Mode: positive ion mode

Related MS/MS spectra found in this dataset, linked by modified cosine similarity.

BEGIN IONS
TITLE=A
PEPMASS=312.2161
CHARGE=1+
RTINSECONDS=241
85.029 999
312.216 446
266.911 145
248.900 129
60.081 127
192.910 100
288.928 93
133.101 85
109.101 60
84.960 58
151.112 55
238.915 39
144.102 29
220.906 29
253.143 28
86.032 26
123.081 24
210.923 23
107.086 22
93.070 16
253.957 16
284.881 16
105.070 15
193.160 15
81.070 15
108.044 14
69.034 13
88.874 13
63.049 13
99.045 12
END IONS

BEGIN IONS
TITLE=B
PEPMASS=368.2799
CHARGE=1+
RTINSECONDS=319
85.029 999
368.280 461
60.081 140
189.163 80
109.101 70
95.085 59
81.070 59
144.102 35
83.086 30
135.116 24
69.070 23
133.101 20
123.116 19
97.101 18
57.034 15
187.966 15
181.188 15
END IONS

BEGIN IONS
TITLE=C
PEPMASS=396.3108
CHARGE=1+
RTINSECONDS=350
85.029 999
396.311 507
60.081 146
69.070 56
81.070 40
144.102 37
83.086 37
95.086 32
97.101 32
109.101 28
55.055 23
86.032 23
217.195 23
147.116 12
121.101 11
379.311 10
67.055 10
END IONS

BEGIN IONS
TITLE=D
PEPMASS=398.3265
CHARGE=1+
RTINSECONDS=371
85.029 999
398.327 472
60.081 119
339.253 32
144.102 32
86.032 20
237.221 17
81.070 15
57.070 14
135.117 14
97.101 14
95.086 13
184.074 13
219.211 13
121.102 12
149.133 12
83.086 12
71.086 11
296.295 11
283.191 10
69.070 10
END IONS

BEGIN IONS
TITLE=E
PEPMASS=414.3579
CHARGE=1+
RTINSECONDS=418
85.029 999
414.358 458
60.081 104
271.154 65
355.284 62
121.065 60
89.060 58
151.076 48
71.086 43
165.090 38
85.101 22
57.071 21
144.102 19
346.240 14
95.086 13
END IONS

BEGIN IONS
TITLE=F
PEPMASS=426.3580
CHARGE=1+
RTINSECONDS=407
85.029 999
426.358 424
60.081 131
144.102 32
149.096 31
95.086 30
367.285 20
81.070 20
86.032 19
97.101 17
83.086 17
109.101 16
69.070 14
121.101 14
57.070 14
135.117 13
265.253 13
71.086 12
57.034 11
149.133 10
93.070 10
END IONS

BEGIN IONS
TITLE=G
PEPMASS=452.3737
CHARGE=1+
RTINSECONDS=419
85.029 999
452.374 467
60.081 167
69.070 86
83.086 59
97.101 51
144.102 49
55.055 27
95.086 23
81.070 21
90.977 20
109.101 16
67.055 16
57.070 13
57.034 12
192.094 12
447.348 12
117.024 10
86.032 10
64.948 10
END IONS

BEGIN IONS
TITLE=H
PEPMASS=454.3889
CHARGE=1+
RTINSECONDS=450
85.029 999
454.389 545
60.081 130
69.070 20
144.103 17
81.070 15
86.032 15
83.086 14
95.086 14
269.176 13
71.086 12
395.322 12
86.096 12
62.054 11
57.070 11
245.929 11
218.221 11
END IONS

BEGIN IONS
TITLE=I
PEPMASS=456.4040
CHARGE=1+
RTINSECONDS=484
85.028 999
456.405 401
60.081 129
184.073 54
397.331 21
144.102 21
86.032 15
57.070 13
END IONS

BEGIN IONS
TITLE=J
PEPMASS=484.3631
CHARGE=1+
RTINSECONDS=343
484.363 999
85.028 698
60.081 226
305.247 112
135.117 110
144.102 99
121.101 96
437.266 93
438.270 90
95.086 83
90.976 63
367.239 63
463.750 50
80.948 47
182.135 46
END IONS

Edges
I - D: 58.077 (+C4H10)
F - D: 28.031 (+C2H4)
H - D: 56.062 (+C4H8)
D - C: 2.016 (+H2)
E - D: 16.031 (+CH4)
J - D: 86.037 (+C4H6O2)
D - A: 86.110 (+C6H14)
G - F: 26.016 (+C2H2)
F - B: 58.078 (+C4H10)

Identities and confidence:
I: Main product ions: 85.028 C4H5O2+, 60.081 C3H10N+. CAR 20:0, C27H53NO4, [M+H]+; acylcarnitine by its class-specific fragments.
D: Peaks explained: 85.029 C4H5O2+, 60.081 C3H10N+. The ion is C23H44NO4+. Likely class: Fatty Acyls. (p = 1.00)
F: Peaks explained: 85.029 C4H5O2+, 60.081 C3H10N+. The ion is C25H48NO4+. Likely class: Fatty Acyls. (p = 1.00)
H: Peaks explained: 85.029 C4H5O2+, 60.081 C3H10N+. The ion is C27H52NO4+. Likely class: Fatty Acyls. (p = 1.00)
C: Assigned ions: 85.029 C4H5O2+, 69.070 C5H9+, 60.081 C3H10N+. The ion is C23H42NO4+. Likely class: Fatty Acyls. (p = 1.00)
E: Fragments are those of a acylcarnitine. Mass fits CAR 17:0, C24H47NO4, as [M+H]+. Branching and the place of the chain on the backbone are not determined.
J: Assigned ions: 305.247 C20H33O2+, 135.117 C10H15+, 85.028 C4H5O2+, 60.081 C3H10N+. Lipid: CAR 20:2;O2 (C27H49NO6, [M+H]+). The places of the oxygens and of any double bond are not determined.
A: Peaks explained: 133.101 C10H13+, 109.101 C8H13+, 85.029 C4H5O2+, 60.081 C3H10N+. acylcarnitine; CAR 10:2; C17H29NO4; [M+H]+. The chain is known only by its carbons and double bonds.
G: Peaks explained: 85.029 C4H5O2+, 83.086 C6H11+, 69.070 C5H9+, 60.081 C3H10N+. The ion is C27H50NO4+. Likely class: Fatty Acyls. (p = 1.00)
B: The ion is C21H38NO4+. Likely class: Fatty Acyls.
